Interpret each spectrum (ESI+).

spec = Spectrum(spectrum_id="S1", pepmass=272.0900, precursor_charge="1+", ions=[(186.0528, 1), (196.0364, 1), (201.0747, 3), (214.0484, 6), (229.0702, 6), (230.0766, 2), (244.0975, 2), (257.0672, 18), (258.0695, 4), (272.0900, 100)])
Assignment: Likely formula C15H13NO4 ([M+H]+, ion C15H14NO4+). Eluted at 302 s.
Assigned peaks: 186.0528 C11H8NO2+ loss of C4H6O2; 214.0484 C12H8NO3+ loss of C3H6O; 244.0975 C14H14NO3+ loss of CO; 272.0900 C15H14NO4+ (precursor)
Chance of each structure for C15H13NO4 [M+H]+: 6,8-dimethoxy-3-methyl-9H-carbazole-1,4-dione, COc1cc(OC)c2[nH]c3c(c2c1)C(=O)C(C)=CC3=O, p=0.10; 5,7-dimethoxy-3-methyl-9H-carbazole-1,4-dione, COc1cc(OC)c2c3c([nH]c2c1)C(=O)C=C(C)C3=O, p=0.07; 3,6-dimethoxy-2-methyl-9H-carbazole-1,4-dione, COC1=C(C)C(=O)c2[nH]c3ccc(OC)cc3c2C1=O, p=0.04; 8-hydroxy-3,7-dimethoxy-4-methylindeno[1,2-b]pyridin-5-one, COc1cc2c(cc1O)-c1ncc(OC)c(C)c1C2=O, p=0.03; none of these, p=0.76

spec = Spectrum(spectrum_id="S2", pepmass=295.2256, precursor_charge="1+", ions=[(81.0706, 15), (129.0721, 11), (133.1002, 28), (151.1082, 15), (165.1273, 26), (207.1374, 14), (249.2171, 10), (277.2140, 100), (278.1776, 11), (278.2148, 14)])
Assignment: Ion formula C18H31O3+; adduct and structure open. Eluted at 456 s.
Assigned peaks: 81.0706 C6H9+; 133.1002 C10H13+; 165.1273 C11H17O+; 207.1374 C13H19O2+ loss of C5H12O; 277.2140 C18H29O2+ loss of H2O
Chance of each structure for C18H30O3 [M+H]+: 8-(5-hexylfuran-2-yl)octanoic acid, CCCCCCc1ccc(CCCCCCCC(=O)O)o1, p=0.25; none of these, p=0.75

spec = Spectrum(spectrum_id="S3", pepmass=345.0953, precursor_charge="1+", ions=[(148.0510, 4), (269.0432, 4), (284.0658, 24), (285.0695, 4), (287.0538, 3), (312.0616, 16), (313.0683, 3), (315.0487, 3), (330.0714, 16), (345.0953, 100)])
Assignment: Likely formula C18H16O7 ([M+H]+, ion C18H17O7+). Class: Flavonoids. Eluted at 293 s.
Assigned peaks: 269.0432 C15H9O5+ loss of C3H8O2; 287.0538 C15H11O6+ loss of C3H6O; 313.0683 C17H13O6+ loss of CH4O; 315.0487 C16H11O7+ loss of C2H6; 345.0953 C18H17O7+ (precursor)
Chance of each structure for C18H16O7 [M+H]+: Cirsilineol, COc1cc(-c2cc(=O)c3c(O)c(OC)c(OC)cc3o2)ccc1O, p=0.50; Eupatorin, COc1ccc(-c2cc(=O)c3c(O)c(OC)c(OC)cc3o2)cc1O, p=0.31; none of these, p=0.19

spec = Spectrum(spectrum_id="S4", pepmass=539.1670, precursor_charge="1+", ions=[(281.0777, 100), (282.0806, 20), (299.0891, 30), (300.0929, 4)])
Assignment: Ion formula C30H28NaO8+; adduct and structure open. Eluted at 350 s.

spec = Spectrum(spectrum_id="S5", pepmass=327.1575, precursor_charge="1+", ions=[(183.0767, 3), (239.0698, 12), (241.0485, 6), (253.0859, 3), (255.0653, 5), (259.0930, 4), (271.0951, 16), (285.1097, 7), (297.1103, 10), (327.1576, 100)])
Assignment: Likely formula C20H22O4 ([M+H]+, ion C20H23O4+). Eluted at 481 s.
Assigned peaks: 239.0698 C15H11O3+ loss of C5H12O; 241.0485 C14H9O4+ loss of C6H14; 253.0859 C16H13O3+ loss of C4H10O; 255.0653 C15H11O4+ loss of C5H12; 259.0930 C15H15O4+ loss of C5H8; 271.0951 C16H15O4+ loss of C4H8; 285.1097 C17H17O4+ loss of C3H6; 297.1103 C18H17O4+ loss of C2H6; 327.1576 C20H23O4+ (precursor)
Chance of each structure for C20H22O4 [M+H]+: Dentatin, C=CC(C)(C)c1c2c(c(OC)c3ccc(=O)oc13)C=CC(C)(C)O2, p=0.17; C=CC(C)(C)c1c(OC)c2c(c3ccc(=O)oc13)OC(C)(C)C=C2, p=0.17; none of these, p=0.66

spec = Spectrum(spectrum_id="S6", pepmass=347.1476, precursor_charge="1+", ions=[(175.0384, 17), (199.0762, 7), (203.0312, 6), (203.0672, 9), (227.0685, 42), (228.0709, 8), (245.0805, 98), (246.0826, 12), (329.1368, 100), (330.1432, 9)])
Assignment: Likely formula C19H22O6 ([M+H]+, ion C19H23O6+). Class: Coumarins and derivatives. Eluted at 355 s.
Assigned peaks: 175.0384 C10H7O3+; 203.0312 C11H7O4+; 203.0672 C12H11O3+; 227.0685 C14H11O3+; 245.0805 C14H13O4+; 329.1368 C19H21O5+ loss of H2O
Chance of each structure for C19H22O6 [M+H]+: CC(C)CC(=O)OC1C(O)c2c(ccc3ccc(=O)oc23)OC1(C)C, p=0.47; CCC(C)C(=O)OC1C(O)c2c(ccc3ccc(=O)oc23)OC1(C)C, p=0.08; CC(C)CC(=O)OC1c2c(ccc3ccc(=O)oc23)OC(C)(C)C1O, p=0.03; none of these, p=0.42

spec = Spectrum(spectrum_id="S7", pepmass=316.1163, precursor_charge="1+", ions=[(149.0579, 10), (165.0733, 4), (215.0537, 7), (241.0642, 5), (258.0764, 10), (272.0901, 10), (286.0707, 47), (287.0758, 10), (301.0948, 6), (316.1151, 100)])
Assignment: Likely formula C17H17NO5 ([M+H]+, ion C17H18NO5+). Class: Quinolines and derivatives. Eluted at 363 s.
Assigned peaks: 149.0579 C9H9O2+; 258.0764 C14H12NO4+ loss of C3H6O; 272.0901 C15H14NO4+ loss of C2H4O; 286.0707 C15H12NO5+ loss of C2H6; 316.1151 C17H18NO5+ (precursor)

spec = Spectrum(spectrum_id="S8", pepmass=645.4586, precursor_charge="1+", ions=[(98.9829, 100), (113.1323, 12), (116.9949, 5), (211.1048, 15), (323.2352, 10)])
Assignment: Ion formula C32H71O8P2+; adduct and structure open. Eluted at 465 s.
Assigned peaks: 98.9829 H4O4P+; 113.1323 C8H17+
Chance of each structure for C16H35O4P [2M+H]+: Bis(2-ethylhexyl) phosphate, CCCCC(CC)COP(=O)(O)OCC(CC)CCCC, p=0.25; bis(6-methylheptyl) hydrogen phosphate, CC(C)CCCCCOP(=O)(O)OCCCCCC(C)C, p=0.04; none of these, p=0.71

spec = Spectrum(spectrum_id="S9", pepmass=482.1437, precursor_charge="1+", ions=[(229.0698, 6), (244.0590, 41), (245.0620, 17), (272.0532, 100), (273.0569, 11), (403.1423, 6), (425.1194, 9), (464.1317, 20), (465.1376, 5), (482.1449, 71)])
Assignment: Likely formula C25H23NO9 ([M+H]+, ion C25H24NO9+). Eluted at 314 s.
Assigned peaks: 229.0698 C10H13O6+; 244.0590 C13H10NO4+; 272.0532 C14H10NO5+; 425.1194 C23H21O8+ loss of C2H3NO; 464.1317 C25H22NO8+ loss of H2O; 482.1449 C25H24NO9+ (precursor)

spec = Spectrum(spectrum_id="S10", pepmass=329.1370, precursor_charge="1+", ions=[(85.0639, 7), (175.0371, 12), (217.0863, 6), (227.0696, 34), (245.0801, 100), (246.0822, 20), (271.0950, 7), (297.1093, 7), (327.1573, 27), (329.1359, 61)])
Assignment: Ion formula C19H21O5+; adduct and structure open. Class: Coumarins and derivatives. Eluted at 355 s.
Assigned peaks: 85.0639 C5H9O+; 175.0371 C10H7O3+; 217.0863 C13H13O3+; 227.0696 C14H11O3+; 245.0801 C14H13O4+ loss of C5H8O; 271.0950 C16H15O4+ loss of C3H6O; 297.1093 C18H17O4+ loss of CH4O; 329.1359 C19H21O5+ (precursor)
Chance of each structure for C19H22O6 [M+H-H2O]+: CC(C)CC(=O)OC1C(O)c2c(ccc3ccc(=O)oc23)OC1(C)C, p=0.13; none of these, p=0.87

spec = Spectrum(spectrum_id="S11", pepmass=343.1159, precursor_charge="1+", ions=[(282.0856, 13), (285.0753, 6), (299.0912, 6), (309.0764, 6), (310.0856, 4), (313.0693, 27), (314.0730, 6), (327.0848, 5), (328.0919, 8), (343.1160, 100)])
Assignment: Tentative: Scutellarein tetramethyl ether (C19H18O6, [M+H]+), COc1ccc(-c2cc(=O)c3c(OC)c(OC)c(OC)cc3o2)cc1, or a close isomer. (Flavonoids). Eluted at 320 s.
Assigned peaks: 285.0753 C16H13O5+ loss of C3H6O; 299.0912 C17H15O5+ loss of C2H4O; 309.0764 C18H13O5+ loss of CH6O; 313.0693 C17H13O6+ loss of C2H6; 327.0848 C18H15O6+ loss of CH4; 343.1160 C19H19O6+ (precursor)

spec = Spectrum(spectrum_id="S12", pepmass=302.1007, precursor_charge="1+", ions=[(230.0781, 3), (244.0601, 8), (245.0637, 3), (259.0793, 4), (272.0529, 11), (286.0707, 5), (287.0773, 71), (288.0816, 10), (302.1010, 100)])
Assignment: Likely formula C16H15NO5 ([M+H]+, ion C16H16NO5+). Class: Quinolines and derivatives. Eluted at 295 s.
Assigned peaks: 230.0781 C13H12NO3+ loss of C3H4O2; 244.0601 C13H10NO4+ loss of C3H6O; 272.0529 C14H10NO5+ loss of C2H6; 286.0707 C15H12NO5+ loss of CH4; 302.1010 C16H16NO5+ (precursor)
Chance of each structure for C16H15NO5 [M+H]+: Citpressine I, COc1cc(O)c2c(=O)c3ccc(O)c(OC)c3n(C)c2c1, p=0.32; grandisine I, COc1cc(O)c2c(=O)c3ccc(OC)c(O)c3n(C)c2c1, p=0.09; none of these, p=0.59

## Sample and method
Organism or sample type: Citrus sinensis
Acquired on: maXis 4G
Preparation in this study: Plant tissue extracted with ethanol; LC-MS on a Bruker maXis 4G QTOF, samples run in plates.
This injection: material: Roots; hlb disease rating: 3; genotype: rootstock: Swingle; strain: Valencia
Dataset: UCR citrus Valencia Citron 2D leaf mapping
